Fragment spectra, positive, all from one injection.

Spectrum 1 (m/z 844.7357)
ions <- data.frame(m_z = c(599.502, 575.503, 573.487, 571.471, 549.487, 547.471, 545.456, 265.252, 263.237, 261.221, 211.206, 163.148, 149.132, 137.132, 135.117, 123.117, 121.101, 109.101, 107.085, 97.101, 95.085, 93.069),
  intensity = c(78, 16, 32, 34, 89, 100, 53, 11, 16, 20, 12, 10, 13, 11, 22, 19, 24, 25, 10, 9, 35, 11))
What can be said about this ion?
Lipid: TG 50:4 (C53H94O6, [M+NH4]+). RT 26.8 min.
Fragment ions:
- 93.069 C7H9+
- 95.085 C7H11+
- 97.101 C7H13+
- 107.085 C8H11+
- 109.101 C8H13+
- 121.101 C9H13+
- 123.117 C9H15+
- 135.117 C10H15+
- 137.132 C10H17+
- 149.132 C11H17+
- 163.148 C12H19+
- 211.206 C14H27O+
- 261.221 C18H29O+
- 263.237 C18H31O+
- 265.252 C18H33O+
- 545.456 C35H61O4+
- 547.471 C35H63O4+
- 549.487 C35H65O4+
- 571.471 C37H63O4+
- 573.487 C37H65O4+
- 575.503 C37H67O4+
- 599.502 C39H67O4+

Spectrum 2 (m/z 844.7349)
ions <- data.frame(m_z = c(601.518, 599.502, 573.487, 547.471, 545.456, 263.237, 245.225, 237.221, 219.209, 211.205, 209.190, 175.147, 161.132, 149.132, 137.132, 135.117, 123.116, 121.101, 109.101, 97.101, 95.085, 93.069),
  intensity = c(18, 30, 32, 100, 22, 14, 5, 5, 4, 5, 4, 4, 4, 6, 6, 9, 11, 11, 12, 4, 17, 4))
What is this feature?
[M+NH4]+ of TG 50:4, C53H94O6 (rule-based lipid annotation). RT 26.6 min.
Fragment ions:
- 95.085 C7H11+
- 97.101 C7H13+
- 109.101 C8H13+
- 121.101 C9H13+
- 123.116 C9H15+
- 135.117 C10H15+
- 137.132 C10H17+
- 149.132 C11H17+
- 161.132 C12H17+
- 175.147 C13H19+
- 211.205 C14H27O+
- 237.221 C16H29O+
- 245.225 C18H29+
- 263.237 C18H31O+
- 545.456 C35H61O4+
- 547.471 C35H63O4+
- 573.487 C37H65O4+
- 599.502 C39H67O4+
- 601.518 C39H69O4+

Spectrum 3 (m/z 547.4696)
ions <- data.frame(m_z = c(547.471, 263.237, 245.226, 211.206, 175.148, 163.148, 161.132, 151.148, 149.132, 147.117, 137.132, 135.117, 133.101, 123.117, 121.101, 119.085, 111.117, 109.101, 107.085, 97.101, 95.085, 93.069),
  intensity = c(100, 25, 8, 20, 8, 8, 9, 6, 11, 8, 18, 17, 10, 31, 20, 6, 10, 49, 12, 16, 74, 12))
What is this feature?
Ion formula C35H63O4+; adduct and structure open. Class: Glycerolipids. Confidence 0.97. RT 26.7 min.
Fragment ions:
- 93.069 C7H9+
- 95.085 C7H11+
- 97.101 C7H13+
- 107.085 C8H11+
- 109.101 C8H13+
- 111.117 C8H15+
- 119.085 C9H11+
- 121.101 C9H13+
- 123.117 C9H15+
- 133.101 C10H13+
- 135.117 C10H15+
- 137.132 C10H17+
- 147.117 C11H15+
- 149.132 C11H17+
- 151.148 C11H19+
- 161.132 C12H17+
- 163.148 C12H19+
- 175.148 C13H19+
- 211.206 C14H27O+
- 245.226 C18H29+
- 263.237 C18H31O+
- 547.471 C35H63O4+ precursor

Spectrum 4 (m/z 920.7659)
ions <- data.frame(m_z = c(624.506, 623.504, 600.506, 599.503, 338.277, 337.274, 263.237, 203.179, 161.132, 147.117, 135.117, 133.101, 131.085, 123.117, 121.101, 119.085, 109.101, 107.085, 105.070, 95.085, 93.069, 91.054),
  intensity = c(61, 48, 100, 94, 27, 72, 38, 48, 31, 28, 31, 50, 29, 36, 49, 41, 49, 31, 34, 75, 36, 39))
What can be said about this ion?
Level 3: TG 56:8 | C59H98O6 | [M+NH4]+. Only the total of carbons and double bonds is known. RT 26.6 min.
Fragment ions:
- 91.054 C7H7+
- 93.069 C7H9+
- 95.085 C7H11+
- 105.070 C8H9+
- 107.085 C8H11+
- 109.101 C8H13+
- 119.085 C9H11+
- 121.101 C9H13+
- 123.117 C9H15+
- 131.085 C10H11+
- 133.101 C10H13+
- 135.117 C10H15+
- 147.117 C11H15+
- 161.132 C12H17+
- 203.179 C15H23+
- 263.237 C18H31O+
- 337.274 C21H37O3+
- 599.503 C39H67O4+
- 623.504 C41H67O4+

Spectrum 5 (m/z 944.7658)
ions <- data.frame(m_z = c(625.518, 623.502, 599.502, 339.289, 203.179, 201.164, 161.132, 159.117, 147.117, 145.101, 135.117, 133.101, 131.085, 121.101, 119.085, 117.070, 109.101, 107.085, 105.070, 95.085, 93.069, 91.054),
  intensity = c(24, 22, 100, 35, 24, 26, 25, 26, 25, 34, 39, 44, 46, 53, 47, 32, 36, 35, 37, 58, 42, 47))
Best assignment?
Lipid: TG 58:10 (C61H98O6, [M+NH4]+). RT 26.5 min.
Fragment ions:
- 91.054 C7H7+
- 93.069 C7H9+
- 95.085 C7H11+
- 105.070 C8H9+
- 107.085 C8H11+
- 109.101 C8H13+
- 117.070 C9H9+
- 119.085 C9H11+
- 121.101 C9H13+
- 131.085 C10H11+
- 133.101 C10H13+
- 135.117 C10H15+
- 145.101 C11H13+
- 147.117 C11H15+
- 159.117 C12H15+
- 161.132 C12H17+
- 201.164 C15H21+
- 203.179 C15H23+
- 339.289 C21H39O3+
- 599.502 C39H67O4+
- 623.502 C41H67O4+
- 625.518 C41H69O4+

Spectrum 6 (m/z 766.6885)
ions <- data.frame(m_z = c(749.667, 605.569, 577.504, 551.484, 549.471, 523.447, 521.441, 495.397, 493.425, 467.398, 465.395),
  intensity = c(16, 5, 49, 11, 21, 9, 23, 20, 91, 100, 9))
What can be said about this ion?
Ion formula C47H92NO6+; adduct and structure open. Class: Glycerolipids. Confidence 0.98. RT 26.6 min.
Fragment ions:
- 493.425 C31H57O4+
- 521.441 C32H59NO4+•
- 577.504 C36H67NO4+•
- 749.667 C47H89O6+ (loss of NH3)

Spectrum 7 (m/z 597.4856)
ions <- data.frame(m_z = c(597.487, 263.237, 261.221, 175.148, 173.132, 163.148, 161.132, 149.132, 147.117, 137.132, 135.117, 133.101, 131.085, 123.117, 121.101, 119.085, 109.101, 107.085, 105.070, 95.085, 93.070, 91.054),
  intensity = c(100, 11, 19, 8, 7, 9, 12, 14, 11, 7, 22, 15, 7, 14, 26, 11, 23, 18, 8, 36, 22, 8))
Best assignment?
Ion formula C39H65O4+; adduct and structure open. Class: Glycerolipids. Confidence 0.99. RT 26.9 min.
Fragment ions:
- 91.054 C7H7+
- 93.070 C7H9+
- 95.085 C7H11+
- 105.070 C8H9+
- 107.085 C8H11+
- 109.101 C8H13+
- 119.085 C9H11+
- 121.101 C9H13+
- 123.117 C9H15+
- 131.085 C10H11+
- 133.101 C10H13+
- 135.117 C10H15+
- 137.132 C10H17+
- 147.117 C11H15+
- 149.132 C11H17+
- 161.132 C12H17+
- 163.148 C12H19+
- 173.132 C13H17+
- 175.148 C13H19+
- 261.221 C18H29O+
- 263.237 C18H31O+
- 597.487 C39H65O4+ precursor

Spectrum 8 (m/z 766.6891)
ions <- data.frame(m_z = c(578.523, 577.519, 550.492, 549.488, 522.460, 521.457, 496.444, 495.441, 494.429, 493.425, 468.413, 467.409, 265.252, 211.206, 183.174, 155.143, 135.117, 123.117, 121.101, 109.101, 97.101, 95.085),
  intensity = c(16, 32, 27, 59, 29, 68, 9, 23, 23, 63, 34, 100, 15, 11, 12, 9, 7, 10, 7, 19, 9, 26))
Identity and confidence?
Lipid: TG 44:1 (C47H88O6, [M+NH4]+). RT 26.5 min.
Fragment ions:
- 95.085 C7H11+
- 97.101 C7H13+
- 109.101 C8H13+
- 121.101 C9H13+
- 123.117 C9H15+
- 135.117 C10H15+
- 155.143 C10H19O+
- 183.174 C12H23O+
- 211.206 C14H27O+
- 265.252 C18H33O+
- 467.409 C29H55O4+
- 493.425 C31H57O4+
- 495.441 C31H59O4+
- 521.457 C33H61O4+
- 549.488 C35H65O4+
- 577.519 C37H69O4+ (loss of C10H23NO2)

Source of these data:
Species: Homo sapiens
Mass spectrometer: LTQ Velos ETD
Study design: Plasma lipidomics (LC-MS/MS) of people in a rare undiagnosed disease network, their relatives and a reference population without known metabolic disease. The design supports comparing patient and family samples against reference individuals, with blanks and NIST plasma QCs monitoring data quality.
Method: LC-MS/MS lipidomics positive mode
Material: blood plasma
Clinical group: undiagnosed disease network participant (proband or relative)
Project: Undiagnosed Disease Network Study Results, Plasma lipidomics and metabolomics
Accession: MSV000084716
